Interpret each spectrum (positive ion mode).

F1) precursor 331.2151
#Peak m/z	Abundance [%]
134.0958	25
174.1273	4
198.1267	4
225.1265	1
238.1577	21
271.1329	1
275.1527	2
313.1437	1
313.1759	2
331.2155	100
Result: Ion formula C23H27N2+; adduct and structure open. (p = 1.00). RT = 474 s.
Assigned peaks: 134.0958: C9H12N+ loss of C14H15N; 174.1273: C12H16N+ loss of C11H11N; 198.1267: C14H16N+ loss of C9H11N; 238.1577: C17H20N+ loss of C6H7N; 275.1527: C19H19N2+ loss of C4H8; 331.2155: precursor

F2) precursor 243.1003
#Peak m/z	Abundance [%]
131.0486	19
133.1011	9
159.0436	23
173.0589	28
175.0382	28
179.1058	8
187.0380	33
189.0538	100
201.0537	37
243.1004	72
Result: Ion formula C15H15O3+; adduct and structure open. Class: Coumarins and derivatives. (p = 1.00). RT = 434 s.
Assigned peaks: 131.0486: C9H7O+ loss of C6H8O2; 159.0436: C10H7O2+ loss of C5H8O; 173.0589: C11H9O2+ loss of C4H6O; 175.0382: C10H7O3+ loss of C5H8; 187.0380: C11H7O3+ loss of C4H8; 189.0538: C11H9O3+ loss of C4H6; 201.0537: C12H9O3+ loss of C3H6; 243.1004: precursor

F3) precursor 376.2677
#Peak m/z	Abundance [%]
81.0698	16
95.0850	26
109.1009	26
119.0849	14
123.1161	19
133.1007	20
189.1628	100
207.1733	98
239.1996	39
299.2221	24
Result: Likely formula C19H34O6 ([M+NH4]+, ion C19H38NO6+). Class: Fatty Acyls. (p = 0.99). RT = 635 s.
Assigned peaks: 81.0698: C6H9+; 95.0850: C7H11+; 109.1009: C8H13+; 119.0849: C9H11+; 123.1161: C9H15+; 133.1007: C10H13+; 189.1628: C14H21+ loss of C5H17NO6; 239.1996: C15H27O2+ loss of C4H11NO4

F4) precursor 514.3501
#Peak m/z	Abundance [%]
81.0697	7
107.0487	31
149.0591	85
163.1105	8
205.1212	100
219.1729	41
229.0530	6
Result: Ion formula C31H48NO5+; adduct and structure open. (p = 0.95). RT = 670 s.
Assigned peaks: 81.0697: C6H9+; 107.0487: C7H7O+; 149.0591: C9H9O2+; 163.1105: C11H15O+; 205.1212: C13H17O2+; 219.1729: C15H23O+

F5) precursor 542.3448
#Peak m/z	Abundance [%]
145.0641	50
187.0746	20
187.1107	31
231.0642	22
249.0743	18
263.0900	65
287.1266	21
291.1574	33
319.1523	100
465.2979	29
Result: Likely formula C32H44O6 ([M+NH4]+, ion C32H48NO6+). (p = 0.99). RT = 671 s.
Assigned peaks: 145.0641: C10H9O+; 187.0746: C12H11O2+; 187.1107: C13H15O+; 231.0642: C13H11O4+; 249.0743: C13H13O5+; 263.0900: C14H15O5+; 287.1266: C17H19O4+; 291.1574: C17H23O4+; 319.1523: C18H23O5+; 465.2979: C30H41O4+ loss of C2H7NO2

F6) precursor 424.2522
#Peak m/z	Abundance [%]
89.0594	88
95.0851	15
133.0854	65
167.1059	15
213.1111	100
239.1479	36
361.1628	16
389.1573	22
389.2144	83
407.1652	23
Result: Likely formula C19H34O9 ([M+NH4]+, ion C19H38NO9+). Class: Carboxylic acids and derivatives. (p = 0.97). RT = 387 s.
Assigned peaks: 89.0594: C4H9O2+; 95.0851: C7H11+; 133.0854: C6H13O3+; 167.1059: C10H15O2+; 213.1111: C11H17O4+; 239.1479: C10H23O6+ loss of C9H15NO3; 389.2144: C19H33O8+ loss of H2O + NH3

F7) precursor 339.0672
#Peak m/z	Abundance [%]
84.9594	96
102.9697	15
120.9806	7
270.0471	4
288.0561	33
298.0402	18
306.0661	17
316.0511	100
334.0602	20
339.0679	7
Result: Unknown. RT = 503 s

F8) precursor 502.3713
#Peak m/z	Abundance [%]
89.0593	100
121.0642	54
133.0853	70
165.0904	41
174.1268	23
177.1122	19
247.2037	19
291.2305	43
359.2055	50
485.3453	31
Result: Ion formula C27H52NO7+; adduct and structure open. Class: Benzene and substituted derivatives. (p = 1.00). RT = 642 s.
Assigned peaks: 121.0642: C8H9O+; 165.0904: C10H13O2+; 174.1268: C12H16N+; 247.2037: C17H27O+; 359.2055: C18H31O7+ loss of C9H21N; 485.3453: C27H49O7+ loss of NH3

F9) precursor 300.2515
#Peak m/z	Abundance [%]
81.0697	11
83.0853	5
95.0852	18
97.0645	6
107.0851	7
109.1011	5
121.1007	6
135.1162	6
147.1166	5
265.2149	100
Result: Ion formula C17H34NO3+; adduct and structure open. (p = 0.98). RT = 581 s.
Assigned peaks: 81.0697: C6H9+; 83.0853: C6H11+; 95.0852: C7H11+; 97.0645: C6H9O+; 107.0851: C8H11+ loss of C9H23NO3; 109.1011: C8H13+ loss of C9H21NO3; 121.1007: C9H13+ loss of C8H21NO3; 135.1162: C10H15+ loss of C7H19NO3; 147.1166: C11H15+ loss of C6H19NO3; 265.2149: C17H29O2+ loss of H2O + NH3

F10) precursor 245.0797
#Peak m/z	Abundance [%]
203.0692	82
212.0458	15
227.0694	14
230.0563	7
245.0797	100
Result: Likely formula C14H12O4 ([M+H]+, ion C14H13O4+). (p = 0.97). RT = 387 s.
Assigned peaks: 203.0692: C12H11O3+ loss of C2H2O; 212.0458: C13H8O3+•; 227.0694: C14H11O3+ loss of H2O; 245.0797: precursor
Structure candidates for C14H12O4 [M+H]+, most likely first: 7-methoxy-8-[(E)-3-oxobut-1-enyl]chromen-2-one, COc1ccc2ccc(=O)oc2c1C=CC(C)=O, p=12%; Suberenone, COc1cc2oc(=O)ccc2cc1C=CC(C)=O, p=7%; not listed, p=81%

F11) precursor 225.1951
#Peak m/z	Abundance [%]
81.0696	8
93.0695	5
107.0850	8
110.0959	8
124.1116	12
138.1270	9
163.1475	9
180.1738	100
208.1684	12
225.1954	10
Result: Likely formula C13H24N2O ([M+H]+, ion C13H25N2O+). (p = 0.73). RT = 492 s.
Assigned peaks: 81.0696: C6H9+ loss of C7H16N2O; 93.0695: C7H9+ loss of C6H16N2O; 107.0850: C8H11+ loss of C5H14N2O; 110.0959: C7H12N+ loss of C6H13NO; 124.1116: C8H14N+ loss of C5H11NO; 138.1270: C9H16N+ loss of C4H9NO; 163.1475: C12H19+ loss of CH6N2O; 180.1738: C12H22N+ loss of CH3NO; 208.1684: C13H22NO+ loss of NH3; 225.1954: precursor

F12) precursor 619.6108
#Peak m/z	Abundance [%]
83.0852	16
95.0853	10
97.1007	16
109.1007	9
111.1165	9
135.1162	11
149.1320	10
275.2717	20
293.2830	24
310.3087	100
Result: Ion formula C40H79N2O2+; adduct and structure open. (p = 0.93). RT = 704 s.
Assigned peaks: 83.0852: C6H11+; 95.0853: C7H11+; 97.1007: C7H13+; 109.1007: C8H13+; 111.1165: C8H15+; 135.1162: C10H15+; 149.1320: C11H17+; 275.2717: C20H35+; 293.2830: C20H37O+; 310.3087: C20H40NO+

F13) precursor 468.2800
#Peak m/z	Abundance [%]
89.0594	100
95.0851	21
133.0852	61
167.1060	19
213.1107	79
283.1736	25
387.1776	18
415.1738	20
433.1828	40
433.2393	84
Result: Likely formula C21H38O10 ([M+NH4]+, ion C21H42NO10+). (p = 0.94). RT = 396 s.
Assigned peaks: 89.0594: C4H9O2+; 95.0851: C7H11+; 133.0852: C6H13O3+; 167.1060: C10H15O2+; 213.1107: C11H17O4+; 283.1736: C12H27O7+ loss of C9H15NO3

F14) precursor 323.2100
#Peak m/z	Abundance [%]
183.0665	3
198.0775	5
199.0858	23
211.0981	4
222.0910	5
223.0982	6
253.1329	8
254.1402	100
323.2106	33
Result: Ion C21H27N2O+; neutral C21H26N2O, RDBE 10; structure open. RT = 353 s.
Assigned peaks: 199.0858: C12H11N2O+ loss of C9H16; 222.0910: C15H12NO+ loss of C6H15N; 253.1329: C16H17N2O+ loss of C5H10; 254.1402: C16H18N2O+•; 323.2106: precursor

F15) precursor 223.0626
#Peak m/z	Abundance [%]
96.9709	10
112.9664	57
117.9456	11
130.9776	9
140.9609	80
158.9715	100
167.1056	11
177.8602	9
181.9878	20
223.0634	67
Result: Not annotated. RT = 653 s

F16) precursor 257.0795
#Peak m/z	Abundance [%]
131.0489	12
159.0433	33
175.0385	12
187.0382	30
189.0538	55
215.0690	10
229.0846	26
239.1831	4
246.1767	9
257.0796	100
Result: Ion formula C15H13O4+; adduct and structure open. Class: Coumarins and derivatives. (p = 1.00). RT = 425 s.
Assigned peaks: 131.0489: C9H7O+ loss of C6H6O3; 159.0433: C10H7O2+ loss of C5H6O2; 175.0385: C10H7O3+ loss of C5H6O; 187.0382: C11H7O3+ loss of C4H6O; 189.0538: C11H9O3+ loss of C4H4O; 215.0690: C13H11O3+ loss of C2H2O; 229.0846: C14H13O3+ loss of CO; 257.0796: precursor

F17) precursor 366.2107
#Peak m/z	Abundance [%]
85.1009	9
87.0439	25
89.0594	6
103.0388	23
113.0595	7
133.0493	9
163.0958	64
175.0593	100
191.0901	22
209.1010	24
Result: Ion formula C16H32NO8+; adduct and structure open. (p = 0.93). RT = 609 s.
Assigned peaks: 85.1009: C6H13+; 87.0439: C4H7O2+; 89.0594: C4H9O2+; 103.0388: C4H7O3+; 113.0595: C6H9O2+; 133.0493: C5H9O4+; 163.0958: C7H15O4+; 175.0593: C7H11O5+ loss of C9H21NO3; 191.0901: C8H15O5+ loss of C8H17NO3; 209.1010: C8H17O6+ loss of C8H15NO2

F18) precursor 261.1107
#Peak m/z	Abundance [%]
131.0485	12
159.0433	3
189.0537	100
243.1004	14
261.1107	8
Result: Ion formula C15H17O4+; adduct and structure open. Class: Coumarins and derivatives. (p = 1.00). RT = 343 s.
Assigned peaks: 131.0485: C9H7O+ loss of C6H10O3; 189.0537: C11H9O3+ loss of C4H8O; 243.1004: C15H15O3+ loss of H2O; 261.1107: precursor

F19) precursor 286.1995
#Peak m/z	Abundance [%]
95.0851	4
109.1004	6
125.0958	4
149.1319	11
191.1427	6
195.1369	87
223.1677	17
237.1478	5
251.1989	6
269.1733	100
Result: Ion formula C15H28NO4+; adduct and structure open. (p = 1.00). RT = 588 s.
Assigned peaks: 95.0851: C7H11+ loss of C8H17NO4; 109.1004: C8H13+ loss of C7H15NO4; 149.1319: C11H17+ loss of C4H11NO4; 191.1427: C13H19O+ loss of C2H9NO3; 195.1369: C12H19O2+ loss of C3H9NO2; 223.1677: C14H23O2+ loss of CH5NO2; 237.1478: C14H21O3+ loss of CH7NO; 269.1733: C15H25O4+ loss of NH3

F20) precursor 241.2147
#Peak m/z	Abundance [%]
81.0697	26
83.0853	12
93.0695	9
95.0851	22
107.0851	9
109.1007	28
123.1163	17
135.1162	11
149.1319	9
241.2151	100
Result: Likely formula C15H28O2 ([M+H]+, ion C15H29O2+). (p = 0.89). RT = 616 s.
Assigned peaks: 81.0697: C6H9+ loss of C9H20O2; 83.0853: C6H11+ loss of C9H18O2; 93.0695: C7H9+ loss of C8H20O2; 95.0851: C7H11+ loss of C8H18O2; 107.0851: C8H11+ loss of C7H18O2; 109.1007: C8H13+ loss of C7H16O2; 123.1163: C9H15+ loss of C6H14O2; 241.2151: precursor

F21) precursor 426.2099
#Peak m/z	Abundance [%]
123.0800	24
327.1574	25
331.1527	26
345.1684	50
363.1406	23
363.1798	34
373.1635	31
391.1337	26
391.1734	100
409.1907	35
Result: Likely formula C21H28O8 ([M+NH4]+, ion C21H32NO8+). (p = 0.94). RT = 375 s.
Assigned peaks: 123.0800: C8H11O+; 327.1574: C20H23O4+ loss of CH9NO4; 331.1527: C19H23O5+ loss of C2H9NO3; 345.1684: C20H25O5+ loss of CH7NO3; 363.1798: C20H27O6+ loss of CH5NO2; 373.1635: C21H25O6+ loss of 2 H2O + NH3; 391.1734: C21H27O7+ loss of H2O + NH3

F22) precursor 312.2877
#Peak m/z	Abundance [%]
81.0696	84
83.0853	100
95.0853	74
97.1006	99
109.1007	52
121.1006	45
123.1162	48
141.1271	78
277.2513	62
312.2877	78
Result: Ion formula C19H38NO2+; adduct and structure open. (p = 0.94). RT = 640 s.
Assigned peaks: 81.0696: C6H9+; 83.0853: C6H11+; 95.0853: C7H11+; 97.1006: C7H13+; 109.1007: C8H13+; 121.1006: C9H13+ loss of C10H25NO2; 123.1162: C9H15+ loss of C10H23NO2; 141.1271: C9H17O+ loss of C10H21NO; 277.2513: C19H33O+ loss of H2O + NH3; 312.2877: precursor

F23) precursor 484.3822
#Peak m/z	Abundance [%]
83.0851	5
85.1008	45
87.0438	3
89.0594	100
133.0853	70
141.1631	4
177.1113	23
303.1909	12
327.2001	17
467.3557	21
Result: Likely formula C24H50O8 ([M+NH4]+, ion C24H54NO8+). Class: Organooxygen compounds. (p = 0.96). RT = 604 s.
Assigned peaks: 83.0851: C6H11+; 85.1008: C6H13+; 89.0594: C4H9O2+; 133.0853: C6H13O3+; 141.1631: C10H21+; 177.1113: C8H17O4+; 327.2001: C14H31O8+ loss of C10H23N; 467.3557: C24H51O8+ loss of NH3
Structure candidates for C24H50O8 [M+NH4]+, most likely first: CCCCCCCCCCOCCOCCOCCOCCOCCOCCOCCO, p=49%; CC(C)CCCCCCCOCCOCCOCCOCCOCCOCCOCCO, p=4%; not listed, p=47%

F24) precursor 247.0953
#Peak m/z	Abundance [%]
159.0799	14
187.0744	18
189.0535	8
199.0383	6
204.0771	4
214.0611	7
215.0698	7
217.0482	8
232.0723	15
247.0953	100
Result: Ion formula C14H15O4+; adduct and structure open. (p = 1.00). RT = 484 s.
Assigned peaks: 159.0799: C11H11O+ loss of C3H4O3; 187.0744: C12H11O2+ loss of C2H4O2; 189.0535: C11H9O3+ loss of C3H6O; 199.0383: C12H7O3+ loss of C2H8O; 204.0771: C12H12O3+•; 214.0611: C13H10O3+•; 215.0698: C13H11O3+ loss of CH4O; 217.0482: C12H9O4+ loss of C2H6; 232.0723: C13H12O4+•; 247.0953: precursor

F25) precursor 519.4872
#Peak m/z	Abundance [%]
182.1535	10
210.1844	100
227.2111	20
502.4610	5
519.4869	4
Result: Ion formula C33H63N2O2+; adduct and structure open. (p = 0.97). RT = 768 s.
Assigned peaks: 182.1535: C11H20NO+; 210.1844: C13H24NO+; 227.2111: C13H27N2O+; 502.4610: C33H60NO2+ loss of NH3; 519.4869: precursor

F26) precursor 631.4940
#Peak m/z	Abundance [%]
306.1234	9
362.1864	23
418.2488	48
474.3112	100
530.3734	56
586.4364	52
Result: Unknown. RT = 765 s

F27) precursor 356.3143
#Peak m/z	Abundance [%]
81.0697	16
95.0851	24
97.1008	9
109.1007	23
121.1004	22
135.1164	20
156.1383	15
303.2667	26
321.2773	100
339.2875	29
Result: Ion formula C21H42NO3+; adduct and structure open. (p = 1.00). RT = 662 s.
Assigned peaks: 81.0697: C6H9+; 95.0851: C7H11+; 97.1008: C7H13+; 109.1007: C8H13+; 121.1004: C9H13+; 135.1164: C10H15+; 156.1383: C9H18NO+; 303.2667: C21H35O+ loss of 2 H2O + NH3; 321.2773: C21H37O2+ loss of H2O + NH3; 339.2875: C21H39O3+ loss of NH3

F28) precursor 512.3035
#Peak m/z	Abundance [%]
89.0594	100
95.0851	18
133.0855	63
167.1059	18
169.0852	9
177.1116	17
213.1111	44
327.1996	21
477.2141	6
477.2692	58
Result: Likely formula C23H42O11 ([M+NH4]+, ion C23H46NO11+). (p = 0.97). RT = 402 s.
Assigned peaks: 89.0594: C4H9O2+; 95.0851: C7H11+; 133.0855: C6H13O3+; 167.1059: C10H15O2+; 169.0852: C9H13O3+; 177.1116: C8H17O4+; 213.1111: C11H17O4+; 327.1996: C14H31O8+ loss of C9H15NO3

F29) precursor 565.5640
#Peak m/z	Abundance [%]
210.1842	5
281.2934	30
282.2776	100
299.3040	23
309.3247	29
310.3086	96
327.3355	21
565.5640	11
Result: Ion formula C36H73N2O2+; adduct and structure open. Class: Fatty Acyls. (p = 1.00). RT = 664 s.
Assigned peaks: 210.1842: C13H24NO+; 281.2934: C18H37N2+; 282.2776: C18H36NO+; 299.3040: C18H39N2O+; 309.3247: C20H41N2+; 310.3086: C20H40NO+; 327.3355: C20H43N2O+; 565.5640: precursor

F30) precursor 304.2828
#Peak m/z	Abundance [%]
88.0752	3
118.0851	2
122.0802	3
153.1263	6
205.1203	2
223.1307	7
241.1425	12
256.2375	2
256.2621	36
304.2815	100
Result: Ion formula C17H38NO3+; adduct and structure open. (p = 0.95). RT = 568 s.
Assigned peaks: 88.0752: C4H10NO+; 118.0851: C5H12NO2+ loss of C12H26O; 122.0802: C4H12NO3+ loss of C13H26; 153.1263: C10H17O+ loss of C7H21NO2; 256.2621: C16H34NO+ loss of CH4O2; 304.2815: precursor
Structure candidates for C17H37NO3 [M+H]+, most likely first: N,N-bis(2-hydroxyethyl)tridecan-1-amine oxide, CCCCCCCCCCCCC[N+]([O-])(CCO)CCO, p=39%; not listed, p=61%

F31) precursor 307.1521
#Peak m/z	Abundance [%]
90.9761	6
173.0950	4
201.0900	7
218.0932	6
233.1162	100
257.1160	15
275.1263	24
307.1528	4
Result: Likely formula C17H22O5 ([M+H]+, ion C17H23O5+). Class: Benzopyrans. (p = 0.88). RT = 600 s.
Assigned peaks: 173.0950: C12H13O+ loss of C5H10O4; 201.0900: C13H13O2+ loss of C4H10O3; 233.1162: C14H17O3+ loss of C3H6O2; 257.1160: C16H17O3+ loss of CH6O2; 275.1263: C16H19O4+ loss of CH4O; 307.1528: precursor

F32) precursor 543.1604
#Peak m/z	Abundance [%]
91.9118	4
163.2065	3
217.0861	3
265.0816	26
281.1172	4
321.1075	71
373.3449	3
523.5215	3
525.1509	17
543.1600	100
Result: Unassigned. RT = 480 s

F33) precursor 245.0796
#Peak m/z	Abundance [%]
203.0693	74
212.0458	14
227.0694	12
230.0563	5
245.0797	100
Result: Likely formula C14H12O4 ([M+H]+, ion C14H13O4+). (p = 0.94). RT = 427 s.
Assigned peaks: 203.0693: C12H11O3+ loss of C2H2O; 212.0458: C13H8O3+•; 227.0694: C14H11O3+ loss of H2O; 245.0797: precursor

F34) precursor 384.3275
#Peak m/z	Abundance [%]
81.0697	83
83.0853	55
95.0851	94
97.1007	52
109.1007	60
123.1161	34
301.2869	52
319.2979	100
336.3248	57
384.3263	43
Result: Likely formula C23H45NOS ([M+H]+, ion C23H46NOS+). (p = 0.85). RT = 673 s.
Assigned peaks: 81.0697: C6H9+; 83.0853: C6H11+; 95.0851: C7H11+; 97.1007: C7H13+; 109.1007: C8H13+; 123.1161: C9H15+; 301.2869: C22H37+ loss of CH9NOS; 319.2979: C22H39O+ loss of CH7NS; 336.3248: C22H42NO+ loss of CH4S; 384.3263: precursor

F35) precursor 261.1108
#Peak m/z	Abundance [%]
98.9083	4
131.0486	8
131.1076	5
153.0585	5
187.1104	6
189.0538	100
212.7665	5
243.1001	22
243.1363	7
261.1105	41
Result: Ion formula C15H17O4+; adduct and structure open. Class: Coumarins and derivatives. (p = 1.00). RT = 492 s.
Assigned peaks: 131.0486: C9H7O+ loss of C6H10O3; 187.1104: C13H15O+ loss of C2H2O3; 189.0538: C11H9O3+ loss of C4H8O; 243.1001: C15H15O3+ loss of H2O; 261.1105: precursor

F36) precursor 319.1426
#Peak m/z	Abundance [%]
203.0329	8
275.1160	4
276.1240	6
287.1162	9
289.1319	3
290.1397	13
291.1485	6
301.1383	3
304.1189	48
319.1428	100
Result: Ion formula C20H19N2O2+; adduct and structure open. (p = 1.00). RT = 412 s.
Assigned peaks: 275.1160: C18H15N2O+ loss of C2H4O; 276.1240: C18H16N2O+•; 287.1162: C19H15N2O+ loss of CH4O; 289.1319: C19H17N2O+ loss of CH2O; 290.1397: C19H18N2O+•; 291.1485: C19H19N2O+ loss of CO; 304.1189: C19H16N2O2+•; 319.1428: precursor

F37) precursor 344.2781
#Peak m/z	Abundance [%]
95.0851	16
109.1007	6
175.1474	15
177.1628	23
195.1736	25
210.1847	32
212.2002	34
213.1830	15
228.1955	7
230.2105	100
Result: Ion formula C19H38NO4+; adduct and structure open. (p = 0.96). RT = 554 s.
Assigned peaks: 95.0851: C7H11+; 109.1007: C8H13+; 175.1474: C13H19+ loss of C6H19NO4; 177.1628: C13H21+ loss of C6H17NO4; 195.1736: C13H23O+ loss of C6H15NO3; 210.1847: C13H24NO+ loss of C6H14O3; 212.2002: C13H26NO+ loss of C6H12O3; 213.1830: C13H25O2+ loss of C6H13NO2; 228.1955: C13H26NO2+ loss of C6H12O2; 230.2105: C13H28NO2+ loss of C6H10O2

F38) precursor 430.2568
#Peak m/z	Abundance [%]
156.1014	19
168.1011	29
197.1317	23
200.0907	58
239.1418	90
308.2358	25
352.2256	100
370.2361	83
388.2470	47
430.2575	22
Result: Ion formula C25H36NO5+; adduct and structure open. (p = 1.00). RT = 602 s.
Assigned peaks: 156.1014: C8H14NO2+; 168.1011: C9H14NO2+; 197.1317: C15H17+; 200.0907: C9H14NO4+; 239.1418: C17H19O+ loss of C8H17NO4; 308.2358: C22H30N+ loss of C3H6O5; 352.2256: C23H30NO2+ loss of C2H6O3; 370.2361: C23H32NO3+ loss of C2H4O2; 388.2470: C23H34NO4+ loss of C2H2O; 430.2575: precursor

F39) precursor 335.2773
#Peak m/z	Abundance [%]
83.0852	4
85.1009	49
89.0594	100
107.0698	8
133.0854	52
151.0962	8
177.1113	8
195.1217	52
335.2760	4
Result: Ion formula C18H39O5+; adduct and structure open. Class: Organooxygen compounds. (p = 1.00). RT = 607 s.
Assigned peaks: 85.1009: C6H13+; 107.0698: C4H11O3+; 151.0962: C6H15O4+ loss of C12H24O; 195.1217: C8H19O5+ loss of C10H20; 335.2760: precursor

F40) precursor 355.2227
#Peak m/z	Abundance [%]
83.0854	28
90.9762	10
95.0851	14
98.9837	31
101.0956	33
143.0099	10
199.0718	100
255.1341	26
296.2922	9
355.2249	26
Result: Likely formula C16H35O6P ([M+H]+, ion C16H36O6P+). Class: Organic phosphoric acids and derivatives. (p = 0.96). RT = 621 s.
Assigned peaks: 83.0854: C6H11+; 95.0851: C7H11+; 98.9837: H4O4P+; 101.0956: C6H13O+; 143.0099: C2H8O5P+; 199.0718: C6H16O5P+ loss of C10H20O; 255.1341: C10H24O5P+ loss of C6H12O; 355.2249: precursor
Structure candidates for C16H35O6P [M+H]+, most likely first: CCCCOCCOP(=O)(OCCCC)OCCOCCCC (in silico), p=22%; not listed, p=78%

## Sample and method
Source given for the study: environmental samples
Acquired on: Q Exactive
Preparation in this study: Soil water solid phase extraction (PPL), eluted with methanol; reverse phase C18 LC-MS/MS, Q Exactive, positive electrospray.
Material: soil dissolved organic matter
Method: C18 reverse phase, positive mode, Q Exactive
Extract: solid phase extraction (PPL), methanol
Setting: Amazon rain-forest soil
Title: Soil DOM
MassIVE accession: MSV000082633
